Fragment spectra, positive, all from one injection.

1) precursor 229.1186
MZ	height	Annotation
116.0707	9999	C5H10NO2+
86.0966	4990	C5H12N+
183.1129	1947	C9H15N2O2+ (CH2O2 lost)
137.0596	1477	C8H9O2+ (C2H8N2O2 lost)
155.1185	1265	C8H15N2O+ (C2H2O3 lost)
184.0968	1254	C9H14NO3+ (CH3NO lost)
109.0648	1064	C7H9O+
70.0655	1046	C4H8N+
212.0921	951	C10H14NO4+ (NH3 lost)
115.0502	814	C4H7N2O2+
129.0545	789	C6H9O3+
127.0752	767	C7H11O2+
76.0396	763	C2H6NO2+
117.0741	632
155.0705	551	C8H11O3+ (C2H6N2O lost)
165.0890	438
Call: Likely formula C10H16N2O4 ([M+H]+, ion C10H17N2O4+). Class: Carboxylic acids and derivatives. Retention time: 63 s.

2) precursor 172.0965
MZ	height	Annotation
154.0864	9999	C8H12NO2+ (H2O lost)
172.0965	1310	C8H14NO3+ (precursor)
127.0756	1283	C7H11O2+ (CH3NO lost)
86.0966	1230	C5H12N+ (C3H2O3 lost)
137.0596	903	C8H9O2+ (H2O + NH3 lost)
155.0911	870
90.0550	790	C3H8NO2+ (C5H6O lost)
109.0648	659	C7H9O+ (CH5NO2 lost)
126.0915	642	C7H12NO+ (CH2O2 lost)
89.0710	634
150.0144	630
116.0708	579	C5H10NO2+ (C3H4O lost)
130.0864	562	C6H12NO2+ (C2H2O lost)
98.0236	552	C4H4NO2+ (C4H10O lost)
72.0448	535	C3H6NO+
132.1019	473
70.0655	402	C4H8N+
Call: Composition C8H14NO3+; not identified further. Retention time: 64 s.

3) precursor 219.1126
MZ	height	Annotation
219.1134	9999	C12H15N2O2+ (precursor)
105.0336	8446	C7H5O+
76.0397	6557	C2H6NO2+
160.0972	3366
85.0650	2925	C5H9O+
72.0812	2676	C4H10N+
154.0863	989	C8H12NO2+ (C4H3N lost)
177.9675	989
101.0238	912
160.0757	750	C10H10NO+ (C2H5NO lost)
57.0703	657	C4H9+
61.0401	654
175.1230	640	C11H15N2+ (CO2 lost)
174.0553	621	C10H8NO2+ (C2H7N lost)
178.0497	616
147.0919	602	C9H11N2+ (C3H4O2 lost)
114.0906	576	C6H12NO+
160.1087	483
158.1172	446
135.0982	426
118.0526	424
Call: Composition C12H15N2O2+; not identified further. Retention time: 65 s.

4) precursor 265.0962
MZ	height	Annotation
132.0444	9999	C8H6NO+
247.0863	6655	C16H11N2O+ (H2O lost)
206.0453	3659
136.0758	3620
178.0867	2790
182.0809	2164
120.0446	2069	C7H6NO+
162.0550	1579	C9H8NO2+
122.0714	1477
134.0602	1357	C8H8NO+
248.0896	806
265.0963	623	C16H13N2O2+ (precursor)
178.0495	605
155.0709	472
133.0481	454
61.0402	424
Call: Likely formula C16H12N2O2 ([M+H]+, ion C16H13N2O2+). Retention time: 66 s.
Candidates for C16H12N2O2 [M+H]+, with the chance of each: 2-(3-oxo-1,2-dihydroindol-2-yl)-1,2-dihydroindol-3-one, O=C1c2ccccc2NC1C1Nc2ccccc2C1=O, p=11%; 1-(3-oxo-1,2-dihydroindol-2-yl)-2H-indol-3-one, O=C1CN(C2Nc3ccccc3C2=O)c2ccccc21, p=3%; not listed, p=86%

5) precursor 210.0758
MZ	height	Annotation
105.0336	9999	C7H5O+
165.0550	2070	C9H9O3+ (CH3NO lost)
147.0251	1935
106.0371	980
88.0393	468	C3H6NO2+
111.0919	461
Call: Composition C10H12NO4+; not identified further. Retention time: 69 s.

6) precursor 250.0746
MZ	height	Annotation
137.0598	9999	C8H9O2+
233.0844	8383
144.0479	6806	C6H10NOS+
204.0689	6220	C8H14NO3S+ (CH2O2 lost)
155.0703	5336	C8H11O3+ (CH5NO2S lost)
118.0322	5058	C4H8NOS+
76.0218	4370	C2H6NS+
173.0806	3813	C8H13O4+ (CH3NOS lost)
191.0373	3650	C7H11O4S+ (C2H5NO lost)
146.0271	3618	C5H8NO2S+
162.0583	3349	C6H12NO2S+ (C3H4O3 lost)
119.0162	2907	C4H7O2S+
190.0524	2439	C7H12NO3S+ (C2H4O2 lost)
186.0589	2135	C8H12NO2S+ (CH2O2 + H2O lost)
168.0482	2043	C8H10NOS+ (CH6O4 lost)
69.0339	2042	C4H5O+
84.0446	1661	C4H6NO+
232.0644	1637	C9H14NO4S+ (H2O lost)
109.0649	1551	C7H9O+
130.0502	1456	C5H8NO3+
88.0394	1111	C3H6NO2+
208.0638	1106	C7H14NO4S+ (C2H2O lost)
102.0548	983	C4H8NO2+
215.0917	978
138.0632	954
132.0444	946	C8H6NO+
234.0875	934
151.0758	908	C9H11O2+ (H5NO3S lost)
Call: Likely formula C9H15NO5S ([M+H]+, ion C9H16NO5S+). Class: Carboxylic acids and derivatives. Retention time: 69 s.
Candidates for C9H15NO5S [M+H]+, with the chance of each: CC(=O)NC(CSCC(C)C(=O)O)C(=O)O, p=15%; 3-[(2R)-2-acetamido-2-carboxyethyl]sulfanylbutanoic acid, CC(=O)NC(CSC(C)CC(=O)O)C(=O)O, p=10%; not listed, p=75%

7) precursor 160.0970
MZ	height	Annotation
76.0396	9999	C2H6NO2+ (C5H8O lost)
57.0704	6684	C4H9+
85.0650	5165	C5H9O+ (C2H5NO2 lost)
72.0811	1503	C4H10N+ (C3H4O3 lost)
61.0402	1193
116.0706	816	C5H10NO2+ (C2H4O lost)
101.0711	727
100.0758	580	C5H10NO+ (C2H4O2 lost)
118.0864	579	C5H12NO2+ (C2H2O lost)
Call: Composition C7H14NO3+; not identified further. Class: Carboxylic acids and derivatives. Retention time: 72 s.

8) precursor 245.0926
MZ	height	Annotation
159.0918	9999	C10H11N2+ (C3H2O3 lost)
157.0762	5234	C10H9N2+ (C3H4O3 lost)
201.1022	4204	C12H13N2O+ (CO2 lost)
163.0028	2490
132.0809	1733	C9H10N+
144.9922	1647
165.0549	1632	C9H9O3+ (C4H4N2 lost)
228.1600	1557
185.0712	1284	C11H9N2O+ (C2H4O2 lost)
85.0286	1199	C4H5O2+
160.0955	612
227.0819	472	C13H11N2O2+ (H2O lost)
114.0664	446
61.0401	421
Call: Ion C13H13N2O3+; neutral C13H12N2O3, RDBE 9; structure open. Retention time: 73 s.

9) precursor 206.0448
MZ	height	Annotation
206.0449	9999	C10H8NO4+ (precursor)
178.0500	8837	C9H8NO3+ (CO lost)
123.0441	1153	C7H7O2+ (C3HNO2 lost)
179.0533	896
160.0761	400
Call: Likely formula C10H7NO4 ([M+H]+, ion C10H8NO4+). Class: Quinolines and derivatives. Retention time: 79 s.
Candidates for C10H7NO4 [M+H]+, with the chance of each: xanthurenic acid, O=C(O)c1cc(O)c2cccc(O)c2n1, p=35%; 6-hydroxykynurenic acid, O=C(O)c1cc(=O)c2cc(O)ccc2[nH]1, p=5%; (8-hydroxy-4-oxo-1H-quinolin-2-yl) formate, O=COc1cc(=O)c2cccc(O)c2[nH]1, p=4%; not listed, p=56%

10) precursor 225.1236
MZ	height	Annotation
105.0337	9999	C7H5O+
74.0240	5522	C2H4NO2+
133.0646	5107	C9H9O+ (C2H8N2O2 lost)
225.1237	4902	C11H17N2O3+ (precursor)
150.0915	4814	C9H12NO+ (C2H5NO2 lost)
208.0970	4790	C11H14NO3+ (NH3 lost)
149.0235	4707
79.0546	4399	C6H7+
105.0699	3381	C8H9+
76.0395	3232	C2H6NO2+
102.0185	3025	C3H4NO3+
180.0656	2311	C9H10NO3+ (C2H7N lost)
106.0369	2297
162.0550	1963	C9H8NO2+ (C2H9NO lost)
123.0442	1828	C7H7O2+
61.0401	1712
159.9693	1649
141.9591	1559
207.0767	1510
107.0492	1504	C7H7O+
151.0388	1402	C8H7O3+ (C3H10N2 lost)
182.0811	1348	C9H12NO3+ (C2H5N lost)
107.0855	1285	C8H11+
164.0707	1274	C9H10NO2+ (C2H7NO lost)
113.9635	751
165.0549	726	C9H9O3+ (C2H8N2 lost)
108.0408	646
179.0705	612	C10H11O3+ (CH6N2 lost)
Call: Likely formula C11H16N2O3 ([M+H]+, ion C11H17N2O3+). Retention time: 80 s.

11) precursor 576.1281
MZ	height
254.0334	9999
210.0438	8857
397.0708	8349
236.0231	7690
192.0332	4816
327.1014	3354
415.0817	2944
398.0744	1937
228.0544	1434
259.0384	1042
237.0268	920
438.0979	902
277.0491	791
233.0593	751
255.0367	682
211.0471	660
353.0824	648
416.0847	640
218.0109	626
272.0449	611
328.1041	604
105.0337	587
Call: Not annotated. Retention time: 80 s.

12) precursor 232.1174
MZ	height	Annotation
148.0605	9999	C5H10NO4+ (C5H8O lost)
130.0500	8754	C5H8NO3+
190.0499	3418
84.0446	2717	C4H6NO+
102.0550	2705	C4H8NO2+
57.0705	2539	C4H9+
85.0650	2093	C5H9O+
126.0915	1520	C7H12NO+
162.0552	1410	C9H8NO2+ (CH10O3 lost)
191.0534	649
149.0644	627
186.1133	528	C9H16NO3+ (CH2O2 lost)
131.0539	522
232.1188	482	C10H18NO5+ (precursor)
168.1020	446	C9H14NO2+ (CH2O2 + H2O lost)
Call: Likely formula C10H17NO5 ([M+H]+, ion C10H18NO5+). Class: Carboxylic acids and derivatives. Retention time: 84 s.

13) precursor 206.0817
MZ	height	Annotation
123.0441	9999	C7H7O2+ (C4H5NO lost)
131.0492	5742	C9H7O+ (C2H5NO2 lost)
206.0812	4919	C11H12NO3+ (precursor)
160.0759	3527	C10H10NO+ (CH2O2 lost)
105.0699	2605	C8H9+
79.0545	2273	C6H7+
103.0543	2005	C8H7+
178.0500	1437	C9H8NO3+ (C2H4 lost)
124.0475	1063
123.0804	958	C8H11O+ (C3HNO2 lost)
105.0335	814	C7H5O+
132.0809	726	C9H10N+ (C2H2O3 lost)
132.0525	725
159.0919	420
119.0494	411	C8H7O+ (C3H5NO2 lost)
Call: Likely formula C11H11NO3 ([M+H]+, ion C11H12NO3+). Retention time: 85 s.

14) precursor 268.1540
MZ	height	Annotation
268.1541	9999	C14H22NO4+ (precursor)
106.0652	3720	C7H8N+
250.1436	2534	C14H20NO3+ (H2O lost)
232.1333	1787	C14H18NO2+ (2 H2O lost)
105.0336	1443	C7H5O+
90.0550	1069	C3H8NO2+
162.0547	824
204.1386	821	C13H18NO+ (CH2O2 + H2O lost)
208.0605	794
180.0656	586	C9H10NO3+ (C5H12O lost)
251.1472	563
91.0544	563	C7H7+
222.1489	449	C13H20NO2+ (CH2O2 lost)
190.0500	376
89.0711	344
233.1359	330
194.0809	250	C10H12NO3+ (C4H10O lost)
194.0968	200
205.1418	197
176.0707	196
88.0758	151	C4H10NO+
Call: Composition C14H22NO4+; not identified further. Retention time: 87 s.

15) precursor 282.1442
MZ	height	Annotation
105.0336	9999	C7H5O+
85.0762	5995	C4H9N2+
180.0655	3816	C9H10NO3+
282.1451	3393	C13H20N3O4+ (precursor)
89.0598	3044	C4H9O2+
178.0865	3044	C10H12NO2+
86.0839	2571
148.1125	2558	C10H14N+
162.0550	2317	C9H8NO2+
86.0600	2038	C4H8NO+
84.0809	1990	C5H10N+
59.0609	1876	C2H7N2+
87.0917	1710	C4H11N2+
134.0965	1606	C9H12N+
133.0646	1577	C9H9O+
149.0230	1411	C8H5O3+
253.1541	1383
220.0964	1323	C12H14NO3+ (CH6N2O lost)
207.1134	871	C11H15N2O2+ (C2H5NO2 lost)
106.0366	814
224.0916	773	C11H14NO4+ (C2H6N2 lost)
211.1445	734	C11H19N2O2+ (C2HNO2 lost)
193.1317	688
247.1065	684	C13H15N2O3+ (H2O + NH3 lost)
264.1591	646
131.0498	638	C9H7O+
161.0597	616	C10H9O2+
105.0698	569	C8H9+
Call: Formula only (level 4): C13H19N3O4, [M+H]+. Retention time: 88 s.

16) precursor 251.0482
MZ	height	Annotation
147.0554	9999	C8H7N2O+
251.0487	9633	C11H11N2O3S+ (precursor)
88.0394	8549	C3H6NO2+
120.0445	5165	C7H6NO+
122.0271	3542
205.0432	2361	C10H9N2OS+ (CH2O2 lost)
164.0375	2131
178.0324	1429	C9H8NOS+ (C2H3NO2 lost)
164.0166	1323	C8H6NOS+ (C3H5NO2 lost)
148.0589	1141
105.0333	733	C7H5O+
177.0481	702	C9H9N2S+ (C2H2O3 lost)
189.0485	604	C10H9N2S+ (CH2O3 lost)
233.0385	578	C11H9N2O2S+ (H2O lost)
206.0464	535
86.9900	525	C3H3OS+
Call: Likely formula C11H10N2O3S ([M+H]+, ion C11H11N2O3S+). Retention time: 91 s.
Candidates for C11H10N2O3S [M+H]+, with the chance of each: O=C(O)C1CSC2(N1)C(=O)Nc1ccccc12, p=26%; O=C(O)C1CSC2Nc3ccccc3C(=O)N21 (in silico), p=9%; not listed, p=65%

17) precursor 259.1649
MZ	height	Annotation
154.1228	9999	C9H16NO+
84.0810	7875	C5H10N+
144.0809	3147	C10H10N+
129.1023	1743	C6H13N2O+
155.1262	1306
259.1647	1271	C12H23N2O4+ (precursor)
189.1236	1245	C8H17N2O3+ (C4H6O lost)
217.0975	1113
241.1548	1012	C12H21N2O3+ (H2O lost)
217.1549	870	C10H21N2O3+ (C2H2O lost)
105.0337	762	C7H5O+
130.0864	555	C6H12NO2+
145.0843	508
85.0843	456
Call: Likely formula C12H22N2O4 ([M+H]+, ion C12H23N2O4+). Class: Carboxylic acids and derivatives. Retention time: 92 s.
Candidates for C12H22N2O4 [M+H]+, with the chance of each: CCCC(=O)NCCCCC(NC(C)=O)C(=O)O (in silico), p=20%; not listed, p=80%

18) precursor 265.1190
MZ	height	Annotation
130.0500	9999	C5H8NO3+ from *C(CCC(N)=O)C(=O)O
129.0659	1592	C5H9N2O2+
84.0446	1559	C4H6NO+
147.0765	1444	C5H11N2O3+ from *NC(CCC(N)=O)C(=O)O
136.0758	1443	C8H10NO+ from *NC(=O)Cc1ccccc1
91.0543	1426	C7H7+ benzyl/tropylium
225.0734	1088
126.0219	610
131.0535	583
83.0605	464	C4H7N2+
248.1277	448
101.0711	424	C4H9N2O+
Call: Putatively Phenylacetylglutamine (C13H16N2O4, [M+H]+): NC(=O)CCC(NC(=O)Cc1ccccc1)C(=O)O A positional isomer or stereoisomer could give the same spectrum. Class: Carboxylic acids and derivatives. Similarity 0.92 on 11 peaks. Retention time: 92 s.

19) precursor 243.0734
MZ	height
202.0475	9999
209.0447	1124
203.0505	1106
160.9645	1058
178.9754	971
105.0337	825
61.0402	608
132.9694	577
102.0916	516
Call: No annotation. Retention time: 92 s.

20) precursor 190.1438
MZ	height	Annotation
130.1227	9999	C7H16NO+ (C2H4O2 lost)
112.1122	5790	C7H14N+ (C2H6O3 lost)
172.1333	5366	C9H18NO2+ (H2O lost)
190.1439	3459	C9H20NO3+ (precursor)
88.0395	2676	C3H6NO2+
95.0856	2644	C7H11+ (C2H9NO3 lost)
154.1227	1114	C9H16NO+ (2 H2O lost)
126.1279	1063	C8H16N+ (CH2O2 + H2O lost)
137.0962	1047	C9H13O+ (2 H2O + NH3 lost)
131.1262	873
109.1013	668	C8H13+ (CH7NO3 lost)
155.1068	603	C9H15O2+ (H2O + NH3 lost)
173.1369	601
162.0552	600
105.0336	504
113.1155	475
93.0700	418	C7H9+ (C2H11NO3 lost)
Call: Composition C9H20NO3+; not identified further. Class: Carboxylic acids and derivatives. Retention time: 94 s.

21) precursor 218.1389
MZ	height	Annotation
200.1281	9999	C10H18NO3+ (H2O lost)
182.1177	4836	C10H16NO2+ (2 H2O lost)
62.0606	1225	C2H8NO+
201.1304	1183
83.0858	837	C6H11+
76.0394	814	C2H6NO2+
165.0909	716	C10H13O2+ (2 H2O + NH3 lost)
183.1211	687
Call: Composition C10H20NO4+; not identified further. Retention time: 96 s.

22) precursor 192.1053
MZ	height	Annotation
175.0789	9999	C8H15O2S+ (NH3 lost)
69.0703	6098	C5H9+
115.0754	5112	C6H11O2+ (C2H7NS lost)
97.0649	1859	C6H9O+ (C2H9NOS lost)
61.0111	1708	C2H5S+
176.0822	1122
73.0651	939	C4H9O+
105.0336	474
87.0264	464	C4H7S+
Call: Composition C8H18NO2S+; not identified further. Retention time: 97 s.

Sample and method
Organism: Rattus norvegicus
MS platform: Q Exactive
Preparation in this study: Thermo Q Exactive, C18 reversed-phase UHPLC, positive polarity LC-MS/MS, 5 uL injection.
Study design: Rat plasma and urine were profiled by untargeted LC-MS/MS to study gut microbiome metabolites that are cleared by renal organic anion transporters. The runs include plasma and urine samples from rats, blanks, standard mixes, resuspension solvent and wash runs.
Method: C18 RP-UHPLC, Q Exactive, positive mode
Material: urine
Keywords: Urine, Plasma, metabolomics
Repository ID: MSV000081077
